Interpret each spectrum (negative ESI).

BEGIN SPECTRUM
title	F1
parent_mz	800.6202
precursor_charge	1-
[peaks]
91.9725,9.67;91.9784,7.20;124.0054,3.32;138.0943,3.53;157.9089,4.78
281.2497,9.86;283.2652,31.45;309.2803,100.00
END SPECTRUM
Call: Ion C45H87NO8P-, likely [M-H]- of C45H88NO8P; structure open. Class: Glycerophospholipids. Estimated probability 0.99. Elutes at 902 s. Collision energy 27.5.
Annotated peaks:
  309.2803 = C20H37O2-
  283.2652 = C18H35O2-
  281.2497 = C18H33O2-

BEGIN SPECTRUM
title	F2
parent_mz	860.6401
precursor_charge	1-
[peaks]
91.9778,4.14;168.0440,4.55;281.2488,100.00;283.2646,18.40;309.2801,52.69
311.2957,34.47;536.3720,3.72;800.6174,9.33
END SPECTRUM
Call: Level 3: PC 38:1 | C46H90NO8P | [M+HCOO]-. Elutes at 912 s. Collision energy 27.5.
Annotated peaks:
  800.6174 = C45H87NO8P-
  311.2957 = C20H39O2-
  309.2801 = C20H37O2-
  283.2646 = C18H35O2-
  281.2488 = C18H33O2-
  168.0440 = C4H11NO4P-

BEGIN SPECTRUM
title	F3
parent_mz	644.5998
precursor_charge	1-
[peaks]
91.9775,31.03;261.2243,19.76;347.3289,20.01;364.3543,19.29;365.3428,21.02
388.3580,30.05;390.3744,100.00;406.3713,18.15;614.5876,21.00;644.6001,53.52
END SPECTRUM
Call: Lipid Cer 42:3;O2 (C42H79NO3, [M-H]-); chains and positions are not fixed. Estimated probability 1.00. Elutes at 918 s. Collision energy 27.5.
Annotated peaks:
  644.6001 = C42H78NO3- precursor
  614.5876 = C41H76NO2-
  406.3713 = C26H48NO2-
  390.3744 = C26H48NO-
  388.3580 = C26H46NO-
  365.3428 = C24H45O2-
  261.2243 = C18H29O-

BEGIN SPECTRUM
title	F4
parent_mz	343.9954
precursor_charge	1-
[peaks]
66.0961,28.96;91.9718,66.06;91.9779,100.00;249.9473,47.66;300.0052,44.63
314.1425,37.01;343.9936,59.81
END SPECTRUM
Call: Unknown. Elutes at 926 s. Collision energy 27.5.

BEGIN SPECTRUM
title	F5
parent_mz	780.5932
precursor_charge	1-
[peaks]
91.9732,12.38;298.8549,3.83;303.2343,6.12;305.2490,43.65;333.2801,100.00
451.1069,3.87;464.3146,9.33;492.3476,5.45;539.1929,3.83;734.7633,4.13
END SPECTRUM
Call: Ion C45H83NO7P-, likely [M-H]- of C45H84NO7P; structure open. Estimated probability 0.95. Elutes at 929 s. Collision energy 27.5.
Annotated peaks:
  492.3476 = C25H51NO6P-
  464.3146 = C23H47NO6P-
  333.2801 = C22H37O2-
  305.2490 = C20H33O2-
  303.2343 = C20H31O2-

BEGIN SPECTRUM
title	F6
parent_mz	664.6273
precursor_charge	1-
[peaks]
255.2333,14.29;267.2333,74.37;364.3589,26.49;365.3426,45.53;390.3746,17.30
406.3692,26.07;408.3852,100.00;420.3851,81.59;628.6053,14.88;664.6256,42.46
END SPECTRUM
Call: Ion formula C42H82NO4-; adduct and structure open. Class: Sphingolipids. Estimated probability 0.97. Elutes at 945 s. Collision energy 27.5.
Annotated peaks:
  664.6256 = C42H82NO4- precursor
  628.6053 = C42H78NO2-
  420.3851 = C27H50NO2-
  408.3852 = C26H50NO2-
  406.3692 = C26H48NO2-
  390.3746 = C26H48NO-
  365.3426 = C24H45O2-
  364.3589 = C24H46NO-
  267.2333 = C17H31O2-
  255.2333 = C16H31O2-

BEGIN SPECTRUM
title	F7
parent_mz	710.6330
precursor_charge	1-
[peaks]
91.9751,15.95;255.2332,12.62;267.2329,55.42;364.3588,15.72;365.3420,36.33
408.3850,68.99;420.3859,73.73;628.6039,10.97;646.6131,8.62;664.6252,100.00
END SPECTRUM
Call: Ion formula C43H84NO6-; adduct and structure open. Another ion of the same compound would help confirm this. Estimated probability 0.90. Elutes at 945 s. Collision energy 27.5.
Annotated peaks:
  664.6252 = C42H82NO4-
  646.6131 = C42H80NO3-
  628.6039 = C42H78NO2-
  420.3859 = C27H50NO2-
  408.3850 = C26H50NO2-
  365.3420 = C24H45O2-
  364.3588 = C24H46NO-
  267.2329 = C17H31O2-
  255.2332 = C16H31O2-

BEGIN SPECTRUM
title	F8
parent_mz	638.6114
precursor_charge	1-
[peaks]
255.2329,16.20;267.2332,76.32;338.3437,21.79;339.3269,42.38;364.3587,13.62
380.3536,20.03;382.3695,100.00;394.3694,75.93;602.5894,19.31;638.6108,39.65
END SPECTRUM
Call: Ion formula C40H80NO4-; adduct and structure open. Another ion of the same compound would help confirm this. Estimated probability 0.90. Elutes at 955 s. Collision energy 27.5.
Annotated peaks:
  638.6108 = C40H80NO4- precursor
  602.5894 = C40H76NO2-
  394.3694 = C25H48NO2-
  382.3695 = C24H48NO2-
  380.3536 = C24H46NO2-
  364.3587 = C24H46NO-
  339.3269 = C22H43O2-
  338.3437 = C22H44NO-
  267.2332 = C17H31O2-
  255.2329 = C16H31O2-

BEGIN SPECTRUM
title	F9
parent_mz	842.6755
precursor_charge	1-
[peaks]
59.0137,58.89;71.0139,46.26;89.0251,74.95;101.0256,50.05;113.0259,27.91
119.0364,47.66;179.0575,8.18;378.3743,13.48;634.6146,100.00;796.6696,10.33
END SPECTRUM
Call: Ion formula C48H92NO10-; adduct and structure open. Estimated probability 1.00. Elutes at 976 s. Collision energy 27.5.
Annotated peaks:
  796.6696 = C47H90NO8-
  634.6146 = C41H80NO3-
  378.3743 = C25H48NO-
  179.0575 = C6H11O6-
  119.0364 = C4H7O4-
  113.0259 = C5H5O3-
  101.0256 = C4H5O3-
  89.0251 = C3H5O3-
  71.0139 = C3H3O2-
  59.0137 = C2H3O2-

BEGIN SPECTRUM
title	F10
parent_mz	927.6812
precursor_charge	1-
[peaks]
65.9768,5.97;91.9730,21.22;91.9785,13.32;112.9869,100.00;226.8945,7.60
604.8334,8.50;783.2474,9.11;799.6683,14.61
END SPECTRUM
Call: Ion formula C49H97N2NaO10P-; adduct and structure open. Another ion of the same compound would help confirm this. Estimated probability 0.93. Elutes at 993 s. Collision energy 27.5.
Annotated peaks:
  112.9869 = C2H2NaO4-

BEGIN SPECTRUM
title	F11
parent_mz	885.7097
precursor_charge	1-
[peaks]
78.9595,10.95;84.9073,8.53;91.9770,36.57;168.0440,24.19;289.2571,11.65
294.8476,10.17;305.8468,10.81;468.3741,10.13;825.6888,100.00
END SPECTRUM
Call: sphingomyelin; SM 44:2;O2; C49H97N2O6P; [M+HCOO]-. Elutes at 994 s. Collision energy 27.5.
Annotated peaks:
  825.6888 = C48H94N2O6P-
  289.2571 = C20H33O-
  168.0440 = C4H11NO4P-
  78.9595 = O3P-

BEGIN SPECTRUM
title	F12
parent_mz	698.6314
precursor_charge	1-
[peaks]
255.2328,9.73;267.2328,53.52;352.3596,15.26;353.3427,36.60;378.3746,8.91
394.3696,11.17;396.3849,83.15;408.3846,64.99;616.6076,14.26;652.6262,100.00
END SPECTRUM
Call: Ion formula C42H84NO6-; adduct and structure open. Estimated probability 1.00. Elutes at 1002 s. Collision energy 27.5.
Annotated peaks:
  652.6262 = C41H82NO4-
  616.6076 = C41H78NO2-
  408.3846 = C26H50NO2-
  396.3849 = C25H50NO2-
  394.3696 = C25H48NO2-
  378.3746 = C25H48NO-
  353.3427 = C23H45O2-
  352.3596 = C23H46NO-
  267.2328 = C17H31O2-
  255.2328 = C16H31O2-

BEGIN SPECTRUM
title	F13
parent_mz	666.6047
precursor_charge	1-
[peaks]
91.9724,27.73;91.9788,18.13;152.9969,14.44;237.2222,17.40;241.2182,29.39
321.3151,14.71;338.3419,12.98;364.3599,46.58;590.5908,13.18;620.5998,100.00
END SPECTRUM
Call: Ion formula C41H80NO5-; adduct and structure open. Estimated probability 1.00. Elutes at 1008 s. Collision energy 27.5.
Annotated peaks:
  620.5998 = C40H78NO3-
  590.5908 = C39H76NO2-
  364.3599 = C24H46NO-
  338.3419 = C22H44NO-
  321.3151 = C22H41O-
  241.2182 = C15H29O2-
  237.2222 = C16H29O-

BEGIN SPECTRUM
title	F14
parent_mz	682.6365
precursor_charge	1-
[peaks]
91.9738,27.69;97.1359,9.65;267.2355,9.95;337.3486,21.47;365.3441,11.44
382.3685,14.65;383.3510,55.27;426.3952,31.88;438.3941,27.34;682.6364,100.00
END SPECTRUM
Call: Ion formula C42H84NO5-; adduct and structure open. Class: Sphingolipids. Estimated probability 0.97. Elutes at 1010 s. Collision energy 27.5.
Annotated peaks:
  682.6364 = C42H84NO5- precursor
  438.3941 = C27H52NO3-
  426.3952 = C26H52NO3-
  383.3510 = C24H47O3-
  382.3685 = C24H48NO2-
  365.3441 = C24H45O2-
  337.3486 = C23H45O-
  267.2355 = C17H31O2-

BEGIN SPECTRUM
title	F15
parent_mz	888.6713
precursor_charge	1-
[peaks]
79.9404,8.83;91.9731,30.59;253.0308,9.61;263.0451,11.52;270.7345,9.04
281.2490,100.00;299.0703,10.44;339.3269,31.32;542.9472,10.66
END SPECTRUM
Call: Ion C49H95NO10P-, likely [M+HCOO]- of C48H94NO8P; structure open. Class: Glycerophospholipids. Estimated probability 0.94. Elutes at 1012 s. Collision energy 27.5.
Annotated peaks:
  339.3269 = C22H43O2-
  281.2490 = C18H33O2-

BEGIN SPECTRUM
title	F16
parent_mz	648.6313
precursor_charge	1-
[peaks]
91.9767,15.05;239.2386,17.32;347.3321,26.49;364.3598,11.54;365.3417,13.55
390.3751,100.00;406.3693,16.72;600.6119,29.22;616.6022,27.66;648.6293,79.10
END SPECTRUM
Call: Ion formula C42H82NO3-; adduct and structure open. Estimated probability 1.00. Elutes at 1019 s. Collision energy 27.5.
Annotated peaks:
  648.6293 = C42H82NO3- precursor
  616.6022 = C41H78NO2-
  600.6119 = C41H78NO-
  406.3693 = C26H48NO2-
  390.3751 = C26H48NO-
  365.3417 = C24H45O2-
  364.3598 = C24H46NO-
  347.3321 = C24H43O-
  239.2386 = C16H31O-

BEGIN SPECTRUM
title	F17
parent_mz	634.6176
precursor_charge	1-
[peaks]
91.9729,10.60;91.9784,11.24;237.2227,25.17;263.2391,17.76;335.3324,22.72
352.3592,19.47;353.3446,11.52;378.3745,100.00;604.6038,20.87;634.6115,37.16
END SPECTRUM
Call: Ion formula C41H80NO3-; adduct and structure open. Class: Sphingolipids. Estimated probability 1.00. Elutes at 1027 s. Collision energy 27.5.
Annotated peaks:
  634.6115 = C41H80NO3- precursor
  604.6038 = C40H78NO2-
  378.3745 = C25H48NO-
  353.3446 = C23H45O2-
  352.3592 = C23H46NO-
  335.3324 = C23H43O-
  263.2391 = C18H31O-
  237.2227 = C16H29O-

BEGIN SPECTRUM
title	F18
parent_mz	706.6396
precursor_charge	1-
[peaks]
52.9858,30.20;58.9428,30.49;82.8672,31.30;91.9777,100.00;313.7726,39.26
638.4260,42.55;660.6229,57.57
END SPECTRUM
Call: No annotation. Elutes at 1032 s. Collision energy 27.5.

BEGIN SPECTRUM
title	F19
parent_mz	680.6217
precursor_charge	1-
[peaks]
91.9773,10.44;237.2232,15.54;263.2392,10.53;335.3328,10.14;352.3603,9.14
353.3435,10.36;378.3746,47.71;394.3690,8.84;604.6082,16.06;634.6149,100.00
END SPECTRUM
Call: Ion formula C42H82NO5-; adduct and structure open. Class: Sphingolipids. Estimated probability 1.00. Elutes at 1046 s. Collision energy 27.5.
Annotated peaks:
  634.6149 = C41H80NO3-
  604.6082 = C40H78NO2-
  394.3690 = C25H48NO2-
  378.3746 = C25H48NO-
  353.3435 = C23H45O2-
  352.3603 = C23H46NO-
  335.3328 = C23H43O-
  263.2392 = C18H31O-
  237.2232 = C16H29O-

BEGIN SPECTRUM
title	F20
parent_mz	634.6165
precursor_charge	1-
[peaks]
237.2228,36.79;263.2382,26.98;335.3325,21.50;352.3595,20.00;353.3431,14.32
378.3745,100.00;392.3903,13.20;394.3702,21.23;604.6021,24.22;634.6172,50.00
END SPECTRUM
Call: Ion formula C41H80NO3-; adduct and structure open. Class: Sphingolipids. Estimated probability 1.00. Elutes at 1048 s. Collision energy 27.5.
Annotated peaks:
  634.6172 = C41H80NO3- precursor
  604.6021 = C40H78NO2-
  394.3702 = C25H48NO2-
  392.3903 = C26H50NO-
  378.3745 = C25H48NO-
  353.3431 = C23H45O2-
  352.3595 = C23H46NO-
  335.3325 = C23H43O-
  263.2382 = C18H31O-
  237.2228 = C16H29O-

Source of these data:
Species: Mus musculus
Instrument: Thermo Q Exactive Orbitrap
Medium: linoleic acid-enriched diet
Material: blood plasma
Treatment: vehicle
This injection: chromatography: Reversed phase; Thermo Acclaim C30 (150 x 2.1mm,3um); sample source: Plasma; diet: LA
Data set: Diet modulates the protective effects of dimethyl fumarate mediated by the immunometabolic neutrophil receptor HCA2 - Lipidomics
